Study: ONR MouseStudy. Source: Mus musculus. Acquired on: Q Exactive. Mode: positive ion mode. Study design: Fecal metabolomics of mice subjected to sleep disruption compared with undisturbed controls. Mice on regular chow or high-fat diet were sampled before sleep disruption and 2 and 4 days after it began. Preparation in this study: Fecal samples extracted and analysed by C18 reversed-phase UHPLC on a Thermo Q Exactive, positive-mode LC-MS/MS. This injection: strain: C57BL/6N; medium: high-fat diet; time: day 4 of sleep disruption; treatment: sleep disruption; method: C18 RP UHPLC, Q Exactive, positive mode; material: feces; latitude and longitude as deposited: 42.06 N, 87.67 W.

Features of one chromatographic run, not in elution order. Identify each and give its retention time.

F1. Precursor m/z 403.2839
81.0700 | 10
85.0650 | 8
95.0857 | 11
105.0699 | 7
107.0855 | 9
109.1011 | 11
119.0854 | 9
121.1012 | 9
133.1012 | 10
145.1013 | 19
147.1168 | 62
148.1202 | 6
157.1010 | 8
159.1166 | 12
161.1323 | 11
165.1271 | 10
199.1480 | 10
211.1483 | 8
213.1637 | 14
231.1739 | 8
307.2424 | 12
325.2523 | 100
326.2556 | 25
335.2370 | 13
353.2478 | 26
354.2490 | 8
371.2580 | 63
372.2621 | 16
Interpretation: Composition C25H39O4+; not identified further. Likely class: Steroids and steroid derivatives. Estimated probability 1.00. RT 5.3 min.
Assigned peaks: 81.0700: C6H9+ | 85.0650: C5H9O+ | 95.0857: C7H11+ | 105.0699: C8H9+ | 107.0855: C8H11+ | 109.1011: C8H13+ | 119.0854: C9H11+ | 121.1012: C9H13+ | 133.1012: C10H13+ | 145.1013: C11H13+ | 147.1168: C11H15+ | 157.1010: C12H13+ | 159.1166: C12H15+ | 161.1323: C12H17+ | 165.1271: C11H17O+ | 199.1480: C15H19+ | 211.1483: C16H19+ (C9H20O4 lost) | 213.1637: C16H21+ (C9H18O4 lost) | 231.1739: C16H23O+ (C9H16O3 lost) | 307.2424: C23H31+ (C2H8O4 lost) | 325.2523: C23H33O+ (C2H6O3 lost) | 335.2370: C24H31O+ (CH8O3 lost) | 353.2478: C24H33O2+ (CH6O2 lost) | 371.2580: C24H35O3+ (CH4O lost)

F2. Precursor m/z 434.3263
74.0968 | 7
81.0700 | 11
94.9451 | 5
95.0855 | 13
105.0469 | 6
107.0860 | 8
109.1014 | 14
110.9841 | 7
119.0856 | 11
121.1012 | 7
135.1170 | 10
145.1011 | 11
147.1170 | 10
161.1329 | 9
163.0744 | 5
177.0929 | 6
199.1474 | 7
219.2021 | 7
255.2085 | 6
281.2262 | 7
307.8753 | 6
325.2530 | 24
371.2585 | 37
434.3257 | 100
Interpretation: Composition C26H44NO4+; not identified further. Likely class: Steroids and steroid derivatives. Estimated probability 0.93. RT 4.8 min.
Assigned peaks: 74.0968: C4H12N+ | 81.0700: C6H9+ | 95.0855: C7H11+ | 107.0860: C8H11+ | 109.1014: C8H13+ | 119.0856: C9H11+ | 121.1012: C9H13+ | 135.1170: C10H15+ | 145.1011: C11H13+ | 147.1170: C11H15+ | 161.1329: C12H17+ | 163.0744: C10H11O2+ | 199.1474: C15H19+ | 325.2530: C23H33O+ (C3H11NO3 lost) | 371.2585: C24H35O3+ (C2H9NO lost) | 434.3257: precursor

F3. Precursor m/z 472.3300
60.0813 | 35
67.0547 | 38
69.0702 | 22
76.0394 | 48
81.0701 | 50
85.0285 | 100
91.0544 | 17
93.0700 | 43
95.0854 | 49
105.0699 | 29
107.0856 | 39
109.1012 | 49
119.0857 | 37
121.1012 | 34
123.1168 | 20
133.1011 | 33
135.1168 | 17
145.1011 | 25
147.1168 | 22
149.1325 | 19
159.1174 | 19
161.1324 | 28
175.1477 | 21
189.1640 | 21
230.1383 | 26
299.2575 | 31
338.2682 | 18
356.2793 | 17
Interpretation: Precursor ion composition C25H46NO7+; no structure assigned. RT 5.2 min.
Assigned peaks: 60.0813: C3H10N+ | 67.0547: C5H7+ | 69.0702: C5H9+ | 76.0394: C2H6NO2+ | 81.0701: C6H9+ | 85.0285: C4H5O2+ | 91.0544: C7H7+ | 93.0700: C7H9+ | 95.0854: C7H11+ | 105.0699: C8H9+ | 107.0856: C8H11+ | 109.1012: C8H13+ | 119.0857: C9H11+ | 121.1012: C9H13+ | 123.1168: C9H15+ | 133.1011: C10H13+ | 135.1168: C10H15+ | 145.1011: C11H13+ | 147.1168: C11H15+ | 149.1325: C11H17+ | 159.1174: C12H15+ | 161.1324: C12H17+ | 175.1477: C13H19+ | 189.1640: C14H21+ | 230.1383: C11H20NO4+ | 299.2575: C18H35O3+ (C7H11NO4 lost) | 338.2682: C20H36NO3+ (C5H10O4 lost) | 356.2793: C20H38NO4+ (C5H8O3 lost)

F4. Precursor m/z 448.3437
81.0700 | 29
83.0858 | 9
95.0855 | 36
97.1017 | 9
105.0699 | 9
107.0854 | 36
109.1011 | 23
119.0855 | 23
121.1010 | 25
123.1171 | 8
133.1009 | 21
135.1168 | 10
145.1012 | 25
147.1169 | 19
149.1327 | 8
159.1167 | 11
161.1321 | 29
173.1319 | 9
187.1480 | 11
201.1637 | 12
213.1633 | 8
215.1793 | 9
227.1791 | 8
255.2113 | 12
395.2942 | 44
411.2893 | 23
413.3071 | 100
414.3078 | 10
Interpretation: Likely formula C27H42O4 ([M+NH4]+, ion C27H46NO4+). Likely class: Steroids and steroid derivatives. Estimated probability 0.93. RT 4.7 min.
Assigned peaks: 81.0700: C6H9+ | 83.0858: C6H11+ | 95.0855: C7H11+ | 97.1017: C7H13+ | 105.0699: C8H9+ | 107.0854: C8H11+ | 109.1011: C8H13+ | 119.0855: C9H11+ | 121.1010: C9H13+ | 123.1171: C9H15+ | 133.1009: C10H13+ | 135.1168: C10H15+ | 145.1012: C11H13+ | 147.1169: C11H15+ | 149.1327: C11H17+ | 159.1167: C12H15+ | 161.1321: C12H17+ | 173.1319: C13H17+ | 187.1480: C14H19+ | 201.1637: C15H21+ | 213.1633: C16H21+ | 215.1793: C16H23+ | 227.1791: C17H23+ | 255.2113: C19H27+ (C8H19NO4 lost) | 395.2942: C27H39O2+ (2 H2O + NH3 lost) | 413.3071: C27H41O3+ (H2O + NH3 lost)

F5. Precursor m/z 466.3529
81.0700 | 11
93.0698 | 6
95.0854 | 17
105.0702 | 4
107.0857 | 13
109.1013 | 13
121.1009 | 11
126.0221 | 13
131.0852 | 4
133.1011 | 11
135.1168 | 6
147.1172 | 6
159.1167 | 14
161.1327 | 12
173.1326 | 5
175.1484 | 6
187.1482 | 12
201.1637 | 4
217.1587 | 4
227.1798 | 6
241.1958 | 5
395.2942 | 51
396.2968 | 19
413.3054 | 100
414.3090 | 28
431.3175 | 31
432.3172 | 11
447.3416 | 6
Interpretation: Level 3: related to the [M+NH4]+ ion of ChenoDeoxyCholic acid, CC(CCC(=O)O)C1CCC2C3C(O)CC4CC(O)CCC4(C)C3CCC12C, with +C3H4O (+56.0262 Da). Formula C27H44O5, [M+NH4]+. The link is tentative. RT 4.9 min.
Assigned peaks: 81.0700: C6H9+ | 93.0698: C7H9+ | 95.0854: C7H11+ | 105.0702: C8H9+ | 107.0857: C8H11+ | 109.1013: C8H13+ | 121.1009: C9H13+ | 131.0852: C10H11+ | 133.1011: C10H13+ | 135.1168: C10H15+ | 147.1172: C11H15+ | 159.1167: C12H15+ | 161.1327: C12H17+ | 175.1484: C13H19+ | 201.1637: C15H21+ | 217.1587: C15H21O+ | 395.2942: C27H39O2+ (H9NO3 lost) | 413.3054: C27H41O3+ (2 H2O + NH3 lost) | 431.3175: C27H43O4+ (H2O + NH3 lost)

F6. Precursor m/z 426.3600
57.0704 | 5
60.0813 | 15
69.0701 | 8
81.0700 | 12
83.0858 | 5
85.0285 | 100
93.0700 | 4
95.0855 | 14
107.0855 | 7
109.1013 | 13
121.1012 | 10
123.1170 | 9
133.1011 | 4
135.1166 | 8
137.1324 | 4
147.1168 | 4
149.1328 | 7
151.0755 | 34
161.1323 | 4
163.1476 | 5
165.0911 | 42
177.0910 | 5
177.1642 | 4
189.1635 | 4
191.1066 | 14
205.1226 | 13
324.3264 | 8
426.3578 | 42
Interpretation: Composition C25H48NO4+; not identified further. Likely class: Fatty Acyls. Estimated probability 1.00. RT 5.4 min.
Assigned peaks: 57.0704: C4H9+ | 60.0813: C3H10N+ | 69.0701: C5H9+ | 81.0700: C6H9+ | 83.0858: C6H11+ | 85.0285: C4H5O2+ | 95.0855: C7H11+ | 107.0855: C8H11+ | 109.1013: C8H13+ | 121.1012: C9H13+ | 123.1170: C9H15+ | 135.1166: C10H15+ | 147.1168: C11H15+ | 149.1328: C11H17+ | 151.0755: C9H11O2+ | 163.1476: C12H19+ | 165.0911: C10H13O2+ | 177.0910: C11H13O2+ | 191.1066: C12H15O2+ | 205.1226: C13H17O2+ | 324.3264: C21H42NO+ (C4H6O3 lost) | 426.3578: precursor

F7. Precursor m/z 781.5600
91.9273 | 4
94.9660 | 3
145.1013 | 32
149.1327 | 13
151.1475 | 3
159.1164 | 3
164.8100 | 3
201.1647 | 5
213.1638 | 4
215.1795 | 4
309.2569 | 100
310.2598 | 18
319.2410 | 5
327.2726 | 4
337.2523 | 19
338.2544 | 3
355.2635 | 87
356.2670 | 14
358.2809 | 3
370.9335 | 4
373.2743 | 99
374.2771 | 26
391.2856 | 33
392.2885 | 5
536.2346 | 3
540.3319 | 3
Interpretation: Composition C48H77O8+; not identified further. Likely class: Steroids and steroid derivatives. Estimated probability 1.00. RT 4.8 min.
Assigned peaks: 145.1013: C11H13+ | 149.1327: C11H17+ | 201.1647: C15H21+ | 309.2569: C23H33+ | 319.2410: C24H31+ | 337.2523: C24H33O+ | 355.2635: C24H35O2+ | 373.2743: C24H37O3+ | 391.2856: C24H39O4+

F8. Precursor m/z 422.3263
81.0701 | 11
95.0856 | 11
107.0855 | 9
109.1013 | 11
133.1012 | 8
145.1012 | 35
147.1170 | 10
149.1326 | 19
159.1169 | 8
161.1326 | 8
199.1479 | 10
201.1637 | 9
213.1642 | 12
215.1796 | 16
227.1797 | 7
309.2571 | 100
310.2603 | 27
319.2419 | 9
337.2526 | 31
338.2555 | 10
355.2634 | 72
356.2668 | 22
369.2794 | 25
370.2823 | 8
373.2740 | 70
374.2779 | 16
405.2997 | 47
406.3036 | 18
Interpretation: Composition C25H44NO4+; not identified further. Likely class: Steroids and steroid derivatives. Estimated probability 1.00. RT 5.2 min.
Assigned peaks: 81.0701: C6H9+ | 95.0856: C7H11+ | 107.0855: C8H11+ | 109.1013: C8H13+ | 133.1012: C10H13+ | 145.1012: C11H13+ | 147.1170: C11H15+ | 149.1326: C11H17+ | 159.1169: C12H15+ | 161.1326: C12H17+ | 199.1479: C15H19+ | 201.1637: C15H21+ | 213.1642: C16H21+ | 215.1796: C16H23+ | 227.1797: C17H23+ (C8H21NO4 lost) | 309.2571: C23H33+ (C2H11NO4 lost) | 319.2419: C24H31+ (CH13NO4 lost) | 337.2526: C24H33O+ (CH11NO3 lost) | 355.2634: C24H35O2+ (CH9NO2 lost) | 369.2794: C25H37O2+ (2 H2O + NH3 lost) | 373.2740: C24H37O3+ (CH7NO lost) | 405.2997: C25H41O4+ (NH3 lost)

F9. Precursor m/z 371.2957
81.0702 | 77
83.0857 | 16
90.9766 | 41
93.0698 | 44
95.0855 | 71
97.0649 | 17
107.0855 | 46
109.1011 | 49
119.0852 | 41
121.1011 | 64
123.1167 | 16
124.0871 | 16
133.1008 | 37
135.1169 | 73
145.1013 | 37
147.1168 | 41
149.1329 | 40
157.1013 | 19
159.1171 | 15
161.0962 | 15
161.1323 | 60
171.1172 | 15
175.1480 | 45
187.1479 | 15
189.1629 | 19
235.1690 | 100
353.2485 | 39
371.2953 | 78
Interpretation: Likely formula C25H42O4 ([M+H-2H2O]+, ion C25H39O2+). Likely class: Steroids and steroid derivatives. Estimated probability 0.81. RT 5.1 min.
Chance of each structure for C25H42O4 [M+H-2H2O]+: Homochenodeoxycholic acid, CC(CCCC(=O)O)C1CCC2C3C(O)CC4CC(O)CCC4(C)C3CCC12C 0.07 | CC(CC(C)C1CCC2C3C(O)CC4CC(O)CCC4(C)C3CCC12C)C(=O)O 0.06 | CC(CCC(=O)O)C1CCCC2C3C(O)CC4CC(O)CCC4(C)C3CCC12C 0.05 | other 0.82
Assigned peaks: 81.0702: C6H9+ | 83.0857: C6H11+ | 93.0698: C7H9+ | 95.0855: C7H11+ | 97.0649: C6H9O+ | 107.0855: C8H11+ | 109.1011: C8H13+ | 119.0852: C9H11+ | 121.1011: C9H13+ | 123.1167: C9H15+ | 133.1008: C10H13+ | 135.1169: C10H15+ | 145.1013: C11H13+ | 147.1168: C11H15+ | 149.1329: C11H17+ | 157.1013: C12H13+ | 159.1171: C12H15+ | 161.0962: C11H13O+ | 161.1323: C12H17+ | 171.1172: C13H15+ | 175.1480: C13H19+ (C12H20O2 lost) | 187.1479: C14H19+ (C11H20O2 lost) | 189.1629: C14H21+ (C11H18O2 lost) | 235.1690: C15H23O2+ (C10H16 lost) | 371.2953: precursor

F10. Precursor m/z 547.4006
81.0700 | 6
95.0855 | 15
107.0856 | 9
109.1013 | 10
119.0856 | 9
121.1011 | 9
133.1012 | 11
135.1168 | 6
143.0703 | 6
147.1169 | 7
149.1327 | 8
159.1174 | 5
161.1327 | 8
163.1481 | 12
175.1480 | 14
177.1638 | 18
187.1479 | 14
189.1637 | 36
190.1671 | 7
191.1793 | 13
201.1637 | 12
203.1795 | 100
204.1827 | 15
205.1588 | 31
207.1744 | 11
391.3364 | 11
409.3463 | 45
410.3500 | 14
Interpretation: Likely formula C33H54O6 ([M+H]+, ion C33H55O6+). Likely class: Prenol lipids. Estimated probability 0.91. RT 5.0 min.
Chance of each structure for C33H54O6 [M+H]+: CC1(C)CCC2(C(=O)OCC(O)CO)CCC3(C)C(=CCC4C5(C)CC(O)C(O)C(C)(C)C5CCC43C)C2C1 (in silico) 0.08 | CC1CCC2(C(=O)OCC(O)CO)CCC3(C)C(=CCC4C5(C)CC(O)C(O)C(C)(C)C5CCC43C)C2C1C (in silico) 0.06 | other 0.86
Assigned peaks: 81.0700: C6H9+ | 95.0855: C7H11+ | 107.0856: C8H11+ | 109.1013: C8H13+ | 119.0856: C9H11+ | 121.1011: C9H13+ | 133.1012: C10H13+ | 135.1168: C10H15+ | 143.0703: C7H11O3+ | 147.1169: C11H15+ | 149.1327: C11H17+ | 159.1174: C12H15+ | 161.1327: C12H17+ | 163.1481: C12H19+ | 175.1480: C13H19+ | 177.1638: C13H21+ | 187.1479: C14H19+ | 189.1637: C14H21+ | 191.1793: C14H23+ | 201.1637: C15H21+ | 203.1795: C15H23+ | 205.1588: C14H21O+ | 207.1744: C14H23O+ | 409.3463: C29H45O+ (C4H10O5 lost)
